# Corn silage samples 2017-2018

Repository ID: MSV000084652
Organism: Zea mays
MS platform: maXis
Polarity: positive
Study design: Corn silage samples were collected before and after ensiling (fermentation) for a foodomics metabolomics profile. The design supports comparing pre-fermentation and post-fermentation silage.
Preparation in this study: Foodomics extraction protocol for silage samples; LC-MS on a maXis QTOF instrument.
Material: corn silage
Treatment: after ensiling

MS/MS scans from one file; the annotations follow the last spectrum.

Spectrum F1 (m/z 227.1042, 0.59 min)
84.046(999) C4H6NO+ (piece *C1CCC(=O)N1)
116.072(602) C5H10NO2+
70.066(560) C4H8N+ pyrrolinium (proline/pyrrolidine immonium)
181.098(460) C9H13N2O2+
125.072(118) C6H9N2O+
209.093(50) C10H13N2O3+
182.101(44)
153.103(43) C8H13N2O+
Spectrum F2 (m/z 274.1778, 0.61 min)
86.098(999) C5H12N+
157.135(711) C8H17N2O+
130.087(302) C6H12NO2+
116.072(182) C5H10NO2+
173.095(82) C7H13N2O3+
84.082(74) C5H10N+
111.045(70) C6H7O2+
127.087(68) C6H11N2O+
87.102(64)
70.067(63)
Spectrum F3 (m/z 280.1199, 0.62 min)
136.077(999) C8H10NO+
234.113(908) C13H16NO3+
120.082(747) C8H10N+
132.083(600) C9H10N+
165.057(578) C9H9O3+
72.082(514) C4H10N+
130.066(438) C9H8N+
144.081(405) C10H10N+
131.059(400)
84.082(392) C5H10N+
Spectrum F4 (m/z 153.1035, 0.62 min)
135.093(999) C8H11N2+
136.100(833) C8H12N2+•
108.069(360) C6H8N2+•
121.077(286) C7H9N2+
153.102(234) precursor
137.105(140)
111.057(87) C5H7N2O+
107.061(50) C6H7N2+
128.989(48)
83.063(45)
Spectrum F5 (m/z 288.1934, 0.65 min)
86.097(999) C5H12N+
185.167(446) C10H21N2O+
72.082(340) C4H10N+
189.125(279) C8H17N2O3+
87.101(111)
70.068(109)
175.112(58)
121.103(53) C9H13+
143.119(53) C7H15N2O+
128.988(50)
Spectrum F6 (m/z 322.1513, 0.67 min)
258.135(999) C12H20NO5+
286.130(370) C13H20NO6+
240.125(360) C12H18NO4+
128.108(192) C7H14NO+
304.141(135) C13H22NO7+
111.045(126) C6H7O2+
210.114(126) C11H16NO3+
164.109(125) C10H14NO+
259.139(113)
126.056(85) C6H8NO2+
Spectrum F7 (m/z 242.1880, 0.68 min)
141.103(999) C7H13N2O+
225.162(980) C12H21N2O2+
197.166(623) C11H21N2O+
152.146(523) C10H18N+
113.108(395) C6H13N2+
84.082(343) C5H10N+
86.098(307) C5H12N+
85.041(245) C3H5N2O+
112.078(195)
113.036(176) C4H5N2O2+
Spectrum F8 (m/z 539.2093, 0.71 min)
168.067(999) C8H10NO3+
126.056(991) C6H8NO2+
318.120(396) C13H20NO8+
138.057(275) C7H8NO2+
228.088(207) C10H14NO5+
186.078(103) C8H12NO4+
169.071(96)
127.060(88)
84.045(78) C4H6NO+
108.045(74) C6H6NO+
Spectrum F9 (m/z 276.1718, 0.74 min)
136.077(999) C8H10NO+
91.055(565) C7H7+
120.083(514) C8H10N+
175.088(486) C10H11N2O+
259.144(397)
116.072(215) C5H10NO2+
231.151(186) C14H19N2O+
186.129(172) C13H16N+
119.050(160) C8H7O+
84.083(119) C5H10N+
Spectrum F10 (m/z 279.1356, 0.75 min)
136.077(999) C8H10NO+
116.072(269) C5H10NO2+
119.051(236) C8H7O+
91.056(220) C7H7+
137.081(79)
70.067(60) C4H8N+
Spectrum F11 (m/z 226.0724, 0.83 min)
70.067(999) C4H8N+
136.077(662) C8H10NO+
180.067(549) C9H10NO3+
152.072(481) C8H10NO2+
116.072(426)
86.098(317)
134.062(264) C8H8NO+
110.061(197) C6H8NO+
108.082(167) C7H10N+
182.082(147) C9H12NO3+
Spectrum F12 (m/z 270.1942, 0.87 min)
211.146(999) C11H19N2O2+
183.151(667) C10H19N2O+
98.061(239) C5H8NO+
270.194(161) precursor
166.124(152) C10H16NO+
138.129(131) C9H16N+
141.103(114) C7H13N2O+
212.146(96)
116.072(92) C5H10NO2+
184.153(74)
Spectrum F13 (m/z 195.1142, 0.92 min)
98.061(999) C5H8NO+
195.115(487) precursor
70.066(291) C4H8N+
107.049(125) C7H7O+
135.045(121) C8H7O2+
99.065(102)
93.036(64)
Spectrum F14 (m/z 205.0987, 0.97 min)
118.066(999) C8H8N+ (piece *c1c[nH]c2ccccc12)
146.061(879) C9H8NO+
143.074(480) C10H9N+•
144.082(404) C10H10N+
132.082(249) C9H10N+ (piece *Cc1c[nH]c2ccccc12)
142.066(233) C10H8N+
115.055(225) C9H7+
130.066(212) C9H8N+ indolylmethyl (quinolinium)
170.062(195) C11H8NO+
159.093(179) C10H11N2+ tryptophan immonium
Spectrum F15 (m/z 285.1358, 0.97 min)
110.073(999) C5H8N3+
212.120(396) C13H14N3+
120.082(391) C8H10N+
285.136(313) precursor
257.139(166)
166.062(132) C7H8N3O2+
82.053(98)
130.066(97) C9H8N+
128.072(93) C6H10NO2+
268.108(93)
Spectrum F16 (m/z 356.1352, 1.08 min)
292.119(999) C15H18NO5+
320.114(577) C16H18NO6+
120.082(508) C8H10N+
130.067(342) C9H8N+
132.083(305) C9H10N+
244.097(228) C14H14NO3+
338.123(218)
162.093(218) C10H12NO+
144.083(208) C10H10N+
274.111(191) C15H16NO4+
Spectrum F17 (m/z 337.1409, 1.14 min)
156.082(999) C11H10N+
184.077(893) C12H10NO+
230.083(811) C13H12NO3+
182.061(691) C12H8NO+
188.073(580) C11H10NO2+
168.083(540) C12H10N+
144.082(497) C10H10N+
202.088(494) C12H12NO2+
130.067(488) C9H8N+
170.062(469) C11H8NO+
Spectrum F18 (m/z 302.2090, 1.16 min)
86.098(999) C5H12N+
199.182(157) C11H23N2O+
189.126(110) C8H17N2O3+
87.101(69)
69.071(48) C5H9+
Spectrum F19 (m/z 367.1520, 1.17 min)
230.081(999) C10H14O6+•
184.077(707) C12H10NO+
156.082(657) C11H10N+
144.081(555)
188.072(548) C11H10NO2+
170.062(519) C11H8NO+
202.087(358) C12H12NO2+
258.114(352) C15H16NO3+
162.057(278) C9H8NO2+
182.061(276) C12H8NO+
Spectrum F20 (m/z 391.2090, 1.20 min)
230.140(999) C11H20NO4+
307.164(256)
212.131(219) C11H18NO3+
355.187(214)
164.109(185) C10H14NO+
309.181(180)
194.119(103) C11H16NO2+
231.144(103)
149.024(78) C8H5O3+
150.093(68) C9H12NO+

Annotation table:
F1 (227.1042): Neutral formula C10H14N2O4 ([M+H]+); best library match PyroGlu-Pro, SMILES O=C1CCC(C(=O)N2CCCC2C(=O)O)N1. Compound class: Organic acids and derivatives / Carboxylic acids and derivatives.
F2 (274.1778): C12H24N3O4+; most likely C12H23N3O4 as [M+H]+. No structure assigned.
Ranked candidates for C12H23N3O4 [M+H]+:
- Ala-Ile-Ala, CCC(C)C(NC(=O)C(C)N)C(=O)NC(C)C(=O)O 0.20
- Leu-Ala-Ala, CC(C)CC(N)C(=O)NC(C)C(=O)NC(C)C(=O)O 0.05
- Ala-Leu-Ala, CC(C)CC(NC(=O)C(C)N)C(=O)NC(C)C(=O)O 0.05
- Ile-Ala-Ala, CCC(C)C(N)C(=O)NC(C)C(=O)NC(C)C(=O)O 0.04
- not listed 0.66
F3 (280.1199): C14H18NO5+; most likely C14H17NO5 as [M+H]+. No structure assigned. Class: Carboxylic acids and derivatives. Estimated probability 0.88.
Ranked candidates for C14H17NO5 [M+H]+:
- CC(=O)CCC(=O)NC(Cc1ccc(O)cc1)C(=O)O (in silico) 0.10
- not listed 0.90
F4 (153.1035): C8H13N2O+; most likely C8H12N2O as [M+H]+. No structure assigned. Class: Diazines.
Ranked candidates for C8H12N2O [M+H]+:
- 5-methyl-1-oxido-2-propan-2-ylpyrazin-1-ium, Cc1c[n+]([O-])c(C(C)C)cn1 0.07
- 2-methyl-1-oxido-5-propan-2-ylpyrazin-1-ium, Cc1cnc(C(C)C)c[n+]1[O-] 0.04
- not listed 0.89
F5 (288.1934): C13H26N3O4+; most likely C13H25N3O4 as [M+H]+. No structure assigned. Class: Polypeptides. Estimated probability 0.93.
Ranked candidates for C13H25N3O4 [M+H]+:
- Ile-Val-Gly, CCC(C)C(N)C(=O)NC(C(=O)NCC(=O)O)C(C)C 0.43
- Val-Ile-Gly, CCC(C)C(NC(=O)C(N)C(C)C)C(=O)NCC(=O)O 0.04
- not listed 0.53
F6 (322.1513): C13H24NO8+; most likely C13H23NO8 as [M+H]+. No structure assigned. Class: Carboxylic acids and derivatives.
F7 (242.1880): C12H24N3O2+; most likely C12H23N3O2 as [M+H]+. No structure assigned. Estimated probability 0.82.
Ranked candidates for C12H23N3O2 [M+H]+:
- 3-(4-aminobutyl)-6-(2-methylpropyl)piperazine-2,5-dione, CC(C)CC1NC(=O)C(CCCCN)NC1=O 0.25
- 3-(4-aminobutyl)-6-[(2S)-butan-2-yl]piperazine-2,5-dione, CCC(C)C1NC(=O)C(CCCCN)NC1=O (in silico) 0.06
- not listed 0.69
F8 (539.2093): C21H35N2O14+; most likely C21H34N2O14 as [M+H]+. No structure assigned. Class: Organooxygen compounds. Estimated probability 0.98.
Ranked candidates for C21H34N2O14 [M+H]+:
- (DAG)(NAM)-None, CC(=O)NC1C(OC2C(CO)OC(O)C(NC(C)=O)C2OC(C)C(=O)O)OC(COC(C)=O)C(O)C1O 0.12
- CC(=O)NC1C(O)OC(CO)C(OC2OC(COC(C)=O)C(O)C(OC(C)C(=O)O)C2NC(C)=O)C1O (in silico) 0.08
- (NAG)(DAM)-None, CC(=O)NC1C(OC2C(COC(C)=O)OC(O)C(NC(C)=O)C2OC(C)C(=O)O)OC(CO)C(O)C1O 0.05
- not listed 0.75
F9 (276.1718): The ion is C15H22N3O2+. Class: Carboxylic acids and derivatives. Estimated probability 1.00.
Ranked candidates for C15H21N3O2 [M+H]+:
- 3-(4-aminobutyl)-6-benzylpiperazine-2,5-dione, NCCCCC1NC(=O)C(Cc2ccccc2)NC1=O 0.41
- not listed 0.59
F10 (279.1356): [M+H]+ of C14H18N2O4. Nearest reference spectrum tyrosyl-proline, NC(Cc1ccc(O)cc1)C(=O)N1CCCC1C(=O)O; the fit is partial, so an isomer is as likely. (Organic acids and derivatives > Carboxylic acids and derivatives)
F11 (226.0724): C10H12NO5+; most likely C10H11NO5 as [M+H]+. No structure assigned. Class: Carboxylic acids and derivatives.
F12 (270.1942): C12H24N5O2+; most likely C12H23N5O2 as [M+H]+. No structure assigned. Class: Carboxylic acids and derivatives. Estimated probability 0.97.
Ranked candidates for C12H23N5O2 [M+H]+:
- cyclo(L-Leu-Arg), CC(C)CC1NC(=O)C(CCCNC(=N)N)NC1=O 0.44
- CCC(C)C1NC(=O)C(CCCNC(=N)N)NC1=O (in silico) 0.07
- not listed 0.49
F13 (195.1142): The ion is C10H15N2O2+. Estimated probability 1.00.
F14 (205.0987): Putatively Tryptophan (C11H12N2O2, [M+H]+): OC(=O)C(N)Cc1c[nH]c2ccccc12. Compound class: Organoheterocyclic compounds > Indoles and derivatives.
F15 (285.1358): The ion is C15H17N4O2+. Class: Carboxylic acids and derivatives.
Ranked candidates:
- CYCLO(-HIS-PHE), O=C1NC(Cc2cnc[nH]2)C(=O)NC1Cc1ccccc1 as [M+H]+ 0.49
- Phe-his, NC(Cc1ccccc1)C(=O)NC(Cc1cnc[nH]1)C(=O)O as [M+H-H2O]+ 0.14
- not listed 0.37
F16 (356.1352): C16H22NO8+; most likely C16H21NO8 as [M+H]+. No structure assigned. Class: Carboxylic acids and derivatives.
Ranked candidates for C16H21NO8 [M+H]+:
- COC1C(C(=O)NC(Cc2ccccc2)C(=O)O)OC(O)C(O)C1O (in silico) 0.10
- COC1C(O)OC(C(=O)NC(Cc2ccccc2)C(=O)O)C(O)C1O (in silico) 0.03
- not listed 0.87
F17 (337.1409): C16H21N2O6+; most likely C16H20N2O6 as [M+H]+. No structure assigned.
Ranked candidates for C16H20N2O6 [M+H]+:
- O=C(O)C1Cc2c([nH]c3ccccc23)C(C(O)C(O)C(O)CO)N1 0.08
- NC(Cc1c(C2OC(CO)C(O)C2O)[nH]c2ccccc12)C(=O)O (in silico) 0.06
- NC(Cc1c(C2OCC(O)C(O)C2O)[nH]c2ccccc12)C(=O)O 0.04
- not listed 0.82
F18 (302.2090): C14H28N3O4+; most likely C14H27N3O4 as [M+H]+. No structure assigned. Estimated probability 0.95.
F19 (367.1520): The ion is C17H23N2O7+. Estimated probability 1.00.
F20 (391.2090): C17H31N2O8+; most likely C17H30N2O8 as [M+H]+. No structure assigned. Class: Carboxylic acids and derivatives.
Ranked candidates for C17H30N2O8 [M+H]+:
- CC(C)CC(NCC(=O)C(O)C(O)C(O)CO)C(=O)N1CCCC1C(=O)O (in silico) 0.17
- CCC(C)C(NCC(=O)C(O)C(O)C(O)CO)C(=O)N1CCCC1C(=O)O (in silico) 0.03
- not listed 0.80
